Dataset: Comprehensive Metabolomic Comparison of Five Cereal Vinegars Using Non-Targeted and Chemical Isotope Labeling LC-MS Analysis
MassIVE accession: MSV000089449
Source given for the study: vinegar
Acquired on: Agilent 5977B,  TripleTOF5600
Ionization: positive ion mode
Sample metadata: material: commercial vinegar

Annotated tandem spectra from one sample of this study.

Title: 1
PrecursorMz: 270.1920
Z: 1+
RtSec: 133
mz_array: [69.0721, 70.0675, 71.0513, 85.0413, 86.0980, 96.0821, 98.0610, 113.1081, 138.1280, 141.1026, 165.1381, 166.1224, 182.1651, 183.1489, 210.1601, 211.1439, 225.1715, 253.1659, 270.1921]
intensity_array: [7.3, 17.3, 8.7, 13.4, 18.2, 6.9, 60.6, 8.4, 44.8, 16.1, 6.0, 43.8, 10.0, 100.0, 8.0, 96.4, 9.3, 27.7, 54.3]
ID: Likely formula C12H23N5O2 ([M+H]+, ion C12H24N5O2+). Likely class: Carboxylic acids and derivatives.
Candidates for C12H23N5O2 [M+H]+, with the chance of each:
cyclo(L-Leu-Arg), CC(C)CC1NC(=O)C(CCCNC(=N)N)NC1=O (0.44)
CCC(C)C1NC(=O)C(CCCNC(=N)N)NC1=O (in silico) (0.07)
something else (0.49)
Peak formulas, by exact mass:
98.0610 = C5H8NO+
113.1081 = C6H13N2+
138.1280 = C9H16N+
141.1026 = C7H13N2O+
165.1381 = C10H17N2+
166.1224 = C10H16NO+
182.1651 = C10H20N3+ loss of C2H4N2O2
183.1489 = C10H19N2O+ loss of C2H5N3O
210.1601 = C11H20N3O+ loss of CH4N2O
211.1439 = C11H19N2O2+ loss of CH5N3
225.1715 = C11H21N4O+ loss of CH3NO
253.1659 = C12H21N4O2+ loss of NH3
270.1921 = precursor

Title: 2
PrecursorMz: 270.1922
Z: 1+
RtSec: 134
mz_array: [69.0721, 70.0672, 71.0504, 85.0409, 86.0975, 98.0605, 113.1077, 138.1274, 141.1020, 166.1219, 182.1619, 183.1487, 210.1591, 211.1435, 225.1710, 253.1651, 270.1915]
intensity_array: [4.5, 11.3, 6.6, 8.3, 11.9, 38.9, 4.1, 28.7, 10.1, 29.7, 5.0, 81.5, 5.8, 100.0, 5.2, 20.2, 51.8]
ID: Likely formula C12H23N5O2 ([M+H]+, ion C12H24N5O2+). Likely class: Carboxylic acids and derivatives.
Candidates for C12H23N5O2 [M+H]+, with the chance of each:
cyclo(L-Leu-Arg), CC(C)CC1NC(=O)C(CCCNC(=N)N)NC1=O (0.44)
CCC(C)C1NC(=O)C(CCCNC(=N)N)NC1=O (in silico) (0.07)
something else (0.49)
Peak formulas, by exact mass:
71.0504 = C4H7O+
85.0409 = C3H5N2O+
86.0975 = C5H12N+
98.0605 = C5H8NO+
113.1077 = C6H13N2+
138.1274 = C9H16N+
141.1020 = C7H13N2O+
166.1219 = C10H16NO+
183.1487 = C10H19N2O+ loss of C2H5N3O
210.1591 = C11H20N3O+ loss of CH4N2O
211.1435 = C11H19N2O2+ loss of CH5N3
225.1710 = C11H21N4O+ loss of CH3NO
253.1651 = C12H21N4O2+ loss of NH3
270.1915 = precursor

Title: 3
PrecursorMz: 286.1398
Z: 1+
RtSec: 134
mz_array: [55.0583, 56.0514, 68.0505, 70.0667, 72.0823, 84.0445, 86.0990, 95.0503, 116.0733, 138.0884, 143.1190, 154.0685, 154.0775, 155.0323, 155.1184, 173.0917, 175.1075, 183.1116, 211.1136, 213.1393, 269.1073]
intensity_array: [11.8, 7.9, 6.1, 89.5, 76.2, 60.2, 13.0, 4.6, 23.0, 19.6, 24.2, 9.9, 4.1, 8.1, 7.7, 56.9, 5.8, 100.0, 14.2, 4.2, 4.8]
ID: Composition C12H20N3O5+; not identified further.
Candidates, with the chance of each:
Glu-Val-Gly, CC(C)C(NC(=O)C(N)CCC(=O)O)C(=O)NCC(=O)O as [M+H-H2O]+ (0.07)
CC(C)C(NC(=O)C1CCC(=O)N1)C(=O)NCC(=O)O as [M+H]+ (in silico) (0.04)
something else (0.89)
Peak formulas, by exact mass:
68.0505 = C4H6N+
84.0445 = C4H6NO+
95.0503 = C6H7O+
138.0884 = C3H12N3O3+
143.1190 = C7H15N2O+
155.1184 = C8H15N2O+
173.0917 = C7H13N2O3+
175.1075 = C7H15N2O3+
183.1116 = C9H15N2O2+

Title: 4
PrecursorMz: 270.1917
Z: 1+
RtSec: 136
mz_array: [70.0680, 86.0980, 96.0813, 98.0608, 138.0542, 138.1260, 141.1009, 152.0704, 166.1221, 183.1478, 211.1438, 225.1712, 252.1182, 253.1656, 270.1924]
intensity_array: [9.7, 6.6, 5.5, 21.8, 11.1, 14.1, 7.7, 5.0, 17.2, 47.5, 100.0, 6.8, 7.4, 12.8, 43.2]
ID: Likely formula C12H23N5O2 ([M+H]+, ion C12H24N5O2+). Likely class: Carboxylic acids and derivatives.
Candidates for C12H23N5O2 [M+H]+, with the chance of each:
cyclo(L-Leu-Arg), CC(C)CC1NC(=O)C(CCCNC(=N)N)NC1=O (0.44)
CCC(C)C1NC(=O)C(CCCNC(=N)N)NC1=O (in silico) (0.07)
something else (0.49)
Peak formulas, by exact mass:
96.0813 = C6H10N+
98.0608 = C5H8NO+
138.0542 = C7H8NO2+
152.0704 = C8H10NO2+
166.1221 = C10H16NO+
211.1438 = C11H19N2O2+ loss of CH5N3
225.1712 = C11H21N4O+ loss of CH3NO
253.1656 = C12H21N4O2+ loss of NH3
270.1924 = precursor

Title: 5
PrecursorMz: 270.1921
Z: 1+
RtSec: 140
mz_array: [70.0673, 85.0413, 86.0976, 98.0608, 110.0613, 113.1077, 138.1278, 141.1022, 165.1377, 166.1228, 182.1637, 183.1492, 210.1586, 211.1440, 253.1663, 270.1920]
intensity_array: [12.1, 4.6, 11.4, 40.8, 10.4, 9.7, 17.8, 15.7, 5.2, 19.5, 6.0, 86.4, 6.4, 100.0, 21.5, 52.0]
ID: Likely formula C12H23N5O2 ([M+H]+, ion C12H24N5O2+). Likely class: Carboxylic acids and derivatives.
Candidates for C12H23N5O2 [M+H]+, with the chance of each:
cyclo(L-Leu-Arg), CC(C)CC1NC(=O)C(CCCNC(=N)N)NC1=O (0.44)
CCC(C)C1NC(=O)C(CCCNC(=N)N)NC1=O (in silico) (0.07)
something else (0.49)
Peak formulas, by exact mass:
86.0976 = C5H12N+
98.0608 = C5H8NO+
113.1077 = C6H13N2+
138.1278 = C9H16N+
141.1022 = C7H13N2O+
165.1377 = C10H17N2+
166.1228 = C10H16NO+
183.1492 = C10H19N2O+ loss of C2H5N3O
210.1586 = C11H20N3O+ loss of CH4N2O
211.1440 = C11H19N2O2+ loss of CH5N3
253.1663 = C12H21N4O2+ loss of NH3
270.1920 = precursor

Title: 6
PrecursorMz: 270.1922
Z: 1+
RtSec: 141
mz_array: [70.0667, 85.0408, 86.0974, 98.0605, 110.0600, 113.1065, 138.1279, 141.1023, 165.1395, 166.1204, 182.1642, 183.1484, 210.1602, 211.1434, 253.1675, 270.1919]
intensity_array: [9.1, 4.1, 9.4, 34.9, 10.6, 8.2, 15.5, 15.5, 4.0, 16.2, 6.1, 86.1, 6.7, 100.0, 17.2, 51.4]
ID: Likely formula C12H23N5O2 ([M+H]+, ion C12H24N5O2+). Likely class: Carboxylic acids and derivatives.
Candidates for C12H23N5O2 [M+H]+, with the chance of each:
cyclo(L-Leu-Arg), CC(C)CC1NC(=O)C(CCCNC(=N)N)NC1=O (0.44)
CCC(C)C1NC(=O)C(CCCNC(=N)N)NC1=O (in silico) (0.07)
something else (0.49)
Peak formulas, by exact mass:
85.0408 = C3H5N2O+
86.0974 = C5H12N+
98.0605 = C5H8NO+
110.0600 = C6H8NO+
113.1065 = C6H13N2+
138.1279 = C9H16N+
141.1023 = C7H13N2O+
165.1395 = C10H17N2+
166.1204 = C8H14N4+•
182.1642 = C10H20N3+ loss of C2H4N2O2
183.1484 = C10H19N2O+ loss of C2H5N3O
210.1602 = C11H20N3O+ loss of CH4N2O
211.1434 = C11H19N2O2+ loss of CH5N3
253.1675 = C12H21N4O2+ loss of NH3
270.1919 = precursor

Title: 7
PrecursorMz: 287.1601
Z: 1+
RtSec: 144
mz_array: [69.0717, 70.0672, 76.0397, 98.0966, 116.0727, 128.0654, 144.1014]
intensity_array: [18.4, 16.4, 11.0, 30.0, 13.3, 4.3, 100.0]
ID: Likely formula C13H22N2O5 ([M+H]+, ion C13H23N2O5+). Likely class: Carboxylic acids and derivatives.
Candidates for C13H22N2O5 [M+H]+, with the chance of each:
CCC(C)C(NCC(=O)O)C(=O)N1CCCC1C(=O)O (in silico) (0.12)
something else (0.88)
Peak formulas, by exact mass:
76.0397 = C2H6NO2+
98.0966 = C6H12N+
144.1014 = C7H14NO2+

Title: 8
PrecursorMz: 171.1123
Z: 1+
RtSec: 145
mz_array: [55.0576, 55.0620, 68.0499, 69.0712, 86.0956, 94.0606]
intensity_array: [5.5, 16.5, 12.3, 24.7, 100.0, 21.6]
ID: Likely formula C8H14N2O2 ([M+H]+, ion C8H15N2O2+).
Peak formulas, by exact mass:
68.0499 = C4H6N+
86.0956 = C5H12N+ loss of C3H3NO2

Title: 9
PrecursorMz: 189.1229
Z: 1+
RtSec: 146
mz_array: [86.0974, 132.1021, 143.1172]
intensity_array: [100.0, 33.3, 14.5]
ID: Likely formula C8H16N2O3 ([M+H]+, ion C8H17N2O3+). Likely class: Carboxylic acids and derivatives.
Candidates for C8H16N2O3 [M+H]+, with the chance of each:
Gly-Ile, CCC(C)C(NC(=O)CN)C(=O)O (0.08)
Gly-Leu, CC(C)CC(NC(=O)CN)C(=O)O (0.08)
something else (0.84)
Peak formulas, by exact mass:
86.0974 = C5H12N+
132.1021 = C6H14NO2+ loss of C2H3NO
143.1172 = C7H15N2O+ loss of CH2O2

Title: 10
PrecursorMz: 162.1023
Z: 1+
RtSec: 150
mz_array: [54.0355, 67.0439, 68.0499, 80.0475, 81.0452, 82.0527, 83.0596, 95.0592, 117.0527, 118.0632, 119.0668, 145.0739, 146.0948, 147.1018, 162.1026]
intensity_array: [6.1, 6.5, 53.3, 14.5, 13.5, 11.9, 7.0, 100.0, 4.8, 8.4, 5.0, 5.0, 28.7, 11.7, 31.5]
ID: Likely formula C9H11N3 ([M+H]+, ion C9H12N3+).
Candidates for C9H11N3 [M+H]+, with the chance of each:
5-(2-pyrrol-1-ylethyl)-1H-imidazole, c1ccn(CCc2cnc[nH]2)c1 (0.29)
something else (0.71)
Peak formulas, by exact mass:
68.0499 = C4H6N+ loss of C5H6N2
81.0452 = C4H5N2+ loss of C5H7N
83.0596 = C4H7N2+ loss of C5H5N
95.0592 = C5H7N2+ loss of C4H5N
162.1026 = precursor

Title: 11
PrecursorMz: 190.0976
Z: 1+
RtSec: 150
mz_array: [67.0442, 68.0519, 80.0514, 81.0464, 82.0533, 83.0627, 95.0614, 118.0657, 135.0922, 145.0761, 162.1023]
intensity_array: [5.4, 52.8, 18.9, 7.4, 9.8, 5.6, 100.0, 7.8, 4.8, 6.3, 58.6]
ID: Likely formula C10H11N3O ([M+H]+, ion C10H12N3O+).
Candidates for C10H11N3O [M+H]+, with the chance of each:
O=Cc1ccn(CCc2cnc[nH]2)c1 (in silico) (0.06)
O=Cc1cccn1CCc1cnc[nH]1 (in silico) (0.05)
something else (0.89)
Peak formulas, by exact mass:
95.0614 = C5H7N2+ loss of C5H5NO
118.0657 = C8H8N+ loss of C2H4N2O
135.0922 = C8H11N2+ loss of C2HNO
145.0761 = C9H9N2+ loss of CH3NO
162.1023 = C9H12N3+ loss of CO

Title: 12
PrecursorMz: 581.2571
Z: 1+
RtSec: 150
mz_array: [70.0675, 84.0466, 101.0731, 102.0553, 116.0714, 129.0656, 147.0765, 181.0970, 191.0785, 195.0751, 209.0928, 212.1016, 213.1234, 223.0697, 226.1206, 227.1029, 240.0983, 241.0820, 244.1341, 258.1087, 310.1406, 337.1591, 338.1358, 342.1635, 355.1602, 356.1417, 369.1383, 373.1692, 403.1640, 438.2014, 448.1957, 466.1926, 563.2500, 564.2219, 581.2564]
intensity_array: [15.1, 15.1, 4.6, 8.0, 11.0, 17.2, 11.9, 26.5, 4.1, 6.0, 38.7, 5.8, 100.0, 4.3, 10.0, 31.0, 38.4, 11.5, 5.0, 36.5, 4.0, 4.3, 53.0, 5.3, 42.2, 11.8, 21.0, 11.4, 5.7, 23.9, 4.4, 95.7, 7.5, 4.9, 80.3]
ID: Likely formula C25H36N6O10 ([M+H]+, ion C25H37N6O10+). Likely class: Polypeptides.
Peak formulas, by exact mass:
102.0553 = C4H8NO2+
116.0714 = C5H10NO2+
129.0656 = C5H9N2O2+
147.0765 = C5H11N2O3+
181.0970 = C9H13N2O2+
191.0785 = C5H11N4O4+
209.0928 = C10H13N2O3+
213.1234 = C10H17N2O3+
240.0983 = C10H14N3O4+
244.1341 = C15H18NO2+
258.1087 = C10H16N3O5+
310.1406 = C14H20N3O5+
338.1358 = C15H20N3O6+
466.1926 = C20H28N5O8+
563.2500 = C25H35N6O9+ loss of H2O
581.2564 = precursor

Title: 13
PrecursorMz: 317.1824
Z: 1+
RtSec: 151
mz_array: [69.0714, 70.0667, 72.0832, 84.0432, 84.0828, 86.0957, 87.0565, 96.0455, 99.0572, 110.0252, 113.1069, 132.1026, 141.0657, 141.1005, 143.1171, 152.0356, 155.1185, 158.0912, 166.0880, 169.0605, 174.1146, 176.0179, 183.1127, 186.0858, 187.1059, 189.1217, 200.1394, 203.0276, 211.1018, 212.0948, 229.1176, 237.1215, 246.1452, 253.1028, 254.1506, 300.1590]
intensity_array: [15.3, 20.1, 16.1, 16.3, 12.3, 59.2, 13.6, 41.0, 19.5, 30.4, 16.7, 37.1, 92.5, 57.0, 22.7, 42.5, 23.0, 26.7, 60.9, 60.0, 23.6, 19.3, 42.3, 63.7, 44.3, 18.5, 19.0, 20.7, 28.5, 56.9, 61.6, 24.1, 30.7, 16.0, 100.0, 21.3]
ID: Likely formula C13H24N4O5 ([M+H]+, ion C13H25N4O5+). Likely class: Polypeptides.
Candidates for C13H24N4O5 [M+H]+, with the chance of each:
Ala-Asn-Leu, CC(C)CC(NC(=O)C(CC(N)=O)NC(=O)C(C)N)C(=O)O (0.14)
Ala-Asn-Ile, CCC(C)C(NC(=O)C(CC(N)=O)NC(=O)C(C)N)C(=O)O (0.07)
something else (0.79)
Peak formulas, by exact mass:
86.0957 = C5H12N+
87.0565 = C3H7N2O+
96.0455 = C5H6NO+
113.1069 = C6H13N2+
132.1026 = C6H14NO2+
141.0657 = C6H9N2O2+
143.1171 = C7H15N2O+
155.1185 = C8H15N2O+
158.0912 = C6H12N3O2+
169.0605 = C7H9N2O3+
174.1146 = C11H14N2+•
183.1127 = C9H15N2O2+
200.1394 = C9H18N3O2+
229.1176 = C10H17N2O4+ loss of C3H8N2O
246.1452 = C10H20N3O4+ loss of C3H5NO
254.1506 = C12H20N3O3+ loss of CH5NO2

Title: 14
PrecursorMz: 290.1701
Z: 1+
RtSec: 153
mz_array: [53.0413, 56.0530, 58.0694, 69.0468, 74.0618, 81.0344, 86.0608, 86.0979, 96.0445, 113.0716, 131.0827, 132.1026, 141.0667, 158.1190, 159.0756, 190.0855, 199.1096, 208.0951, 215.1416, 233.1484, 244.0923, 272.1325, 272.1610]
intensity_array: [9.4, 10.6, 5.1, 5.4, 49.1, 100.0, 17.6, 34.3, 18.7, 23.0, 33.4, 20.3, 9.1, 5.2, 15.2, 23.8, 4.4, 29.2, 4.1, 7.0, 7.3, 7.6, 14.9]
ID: Likely formula C12H23N3O5 ([M+H]+, ion C12H24N3O5+).
Peak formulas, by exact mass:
81.0344 = C5H5O+
86.0608 = C4H8NO+
96.0445 = C5H6NO+
113.0716 = C5H9N2O+
131.0827 = C5H11N2O2+
132.1026 = C6H14NO2+
141.0667 = C6H9N2O2+
159.0756 = C6H11N2O3+
190.0855 = C11H12NO2+
233.1484 = C10H21N2O4+ loss of C2H3NO
272.1610 = C12H22N3O4+ loss of H2O

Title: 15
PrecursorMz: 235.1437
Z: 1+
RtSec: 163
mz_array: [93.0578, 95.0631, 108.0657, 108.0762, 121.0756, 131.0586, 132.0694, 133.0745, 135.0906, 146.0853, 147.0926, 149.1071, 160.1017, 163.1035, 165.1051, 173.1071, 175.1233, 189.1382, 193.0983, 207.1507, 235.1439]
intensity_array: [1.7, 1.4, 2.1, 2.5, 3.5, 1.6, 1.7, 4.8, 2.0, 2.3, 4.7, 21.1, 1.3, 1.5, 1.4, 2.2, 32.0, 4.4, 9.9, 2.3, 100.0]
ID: Likely formula C13H18N2O2 ([M+H]+, ion C13H19N2O2+).
Peak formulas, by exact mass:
121.0756 = C7H9N2+
135.0906 = C8H11N2+
147.0926 = C9H11N2+ loss of C4H8O2
149.1071 = C9H13N2+ loss of C4H6O2
173.1071 = C11H13N2+ loss of C2H6O2
175.1233 = C11H15N2+ loss of C2H4O2
189.1382 = C12H17N2+ loss of CH2O2
193.0983 = C10H13N2O2+ loss of C3H6
207.1507 = C12H19N2O+ loss of CO
235.1439 = precursor

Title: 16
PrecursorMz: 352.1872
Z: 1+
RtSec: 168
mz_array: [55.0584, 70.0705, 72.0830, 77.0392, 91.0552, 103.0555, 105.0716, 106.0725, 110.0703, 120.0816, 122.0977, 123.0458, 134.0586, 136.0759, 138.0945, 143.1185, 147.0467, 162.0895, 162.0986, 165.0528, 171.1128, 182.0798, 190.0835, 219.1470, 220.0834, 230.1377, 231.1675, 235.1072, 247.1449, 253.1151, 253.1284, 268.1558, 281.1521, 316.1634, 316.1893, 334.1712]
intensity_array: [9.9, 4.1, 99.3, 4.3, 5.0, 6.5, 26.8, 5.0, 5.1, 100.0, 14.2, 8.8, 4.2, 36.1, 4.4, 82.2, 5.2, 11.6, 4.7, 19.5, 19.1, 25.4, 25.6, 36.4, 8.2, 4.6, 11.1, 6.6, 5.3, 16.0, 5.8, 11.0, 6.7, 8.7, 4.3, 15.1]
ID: Likely formula C17H25N3O5 ([M+H]+, ion C17H26N3O5+).
Candidates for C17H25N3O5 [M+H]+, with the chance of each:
Val-Ala-Tyr, CC(NC(=O)C(N)C(C)C)C(=O)NC(Cc1ccc(O)cc1)C(=O)O (0.16)
something else (0.84)
Peak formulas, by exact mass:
77.0392 = C6H5+
91.0552 = C7H7+
103.0555 = C8H7+
110.0703 = C5H8N3+
120.0816 = C8H10N+
122.0977 = C8H12N+
136.0759 = C8H10NO+
143.1185 = C7H15N2O+
165.0528 = C7H7N3O2+•
171.1128 = C8H15N2O2+
182.0798 = C9H12NO3+
230.1377 = C11H20NO4+
235.1072 = C12H15N2O3+
247.1449 = C14H19N2O2+
268.1558 = C14H22NO4+ loss of C3H4N2O
316.1634 = C17H22N3O3+ loss of 2 H2O

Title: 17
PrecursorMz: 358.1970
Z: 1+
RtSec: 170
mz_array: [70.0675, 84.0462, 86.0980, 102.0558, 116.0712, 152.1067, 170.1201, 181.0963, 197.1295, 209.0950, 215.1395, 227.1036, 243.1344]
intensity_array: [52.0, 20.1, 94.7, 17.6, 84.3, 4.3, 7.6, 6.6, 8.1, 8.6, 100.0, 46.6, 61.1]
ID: Likely formula C16H27N3O6 ([M+H]+, ion C16H28N3O6+). Likely class: Carboxylic acids and derivatives.
Candidates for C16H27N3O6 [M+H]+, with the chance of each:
Glu-Ile-Pro, CCC(C)C(NC(=O)C(N)CCC(=O)O)C(=O)N1CCCC1C(=O)O (0.05)
Glu-Leu-Pro, CC(C)CC(NC(=O)C(N)CCC(=O)O)C(=O)N1CCCC1C(=O)O (0.05)
Ile-Glu-Pro, CCC(C)C(N)C(=O)NC(CCC(=O)O)C(=O)N1CCCC1C(=O)O (0.04)
Leu-Glu-Pro, CC(C)CC(N)C(=O)NC(CCC(=O)O)C(=O)N1CCCC1C(=O)O (0.04)
something else (0.82)
Peak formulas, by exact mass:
102.0558 = C4H8NO2+
116.0712 = C5H10NO2+
152.1067 = C9H14NO+
181.0963 = C9H13N2O2+
197.1295 = C10H17N2O2+
215.1395 = C10H19N2O3+
227.1036 = C10H15N2O4+
243.1344 = C11H19N2O4+

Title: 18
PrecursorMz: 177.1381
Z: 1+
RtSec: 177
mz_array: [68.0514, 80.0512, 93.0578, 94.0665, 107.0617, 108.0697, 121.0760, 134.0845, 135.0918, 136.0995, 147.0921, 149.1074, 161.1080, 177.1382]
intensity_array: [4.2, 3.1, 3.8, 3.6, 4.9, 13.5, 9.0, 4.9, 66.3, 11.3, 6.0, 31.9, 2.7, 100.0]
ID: Likely formula C11H16N2 ([M+H]+, ion C11H17N2+).
Candidates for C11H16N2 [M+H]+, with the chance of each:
1,2,3,4,6,7,8,9-octahydropyrido[1,2-a]benzimidazole, C1CCc2c(nc3n2CCCC3)C1 (0.16)
something else (0.84)
Peak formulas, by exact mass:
121.0760 = C7H9N2+ loss of C4H8
135.0918 = C8H11N2+ loss of C3H6
136.0995 = C8H12N2+•
147.0921 = C9H11N2+ loss of C2H6
149.1074 = C9H13N2+ loss of C2H4
161.1080 = C10H13N2+ loss of CH4
177.1382 = precursor
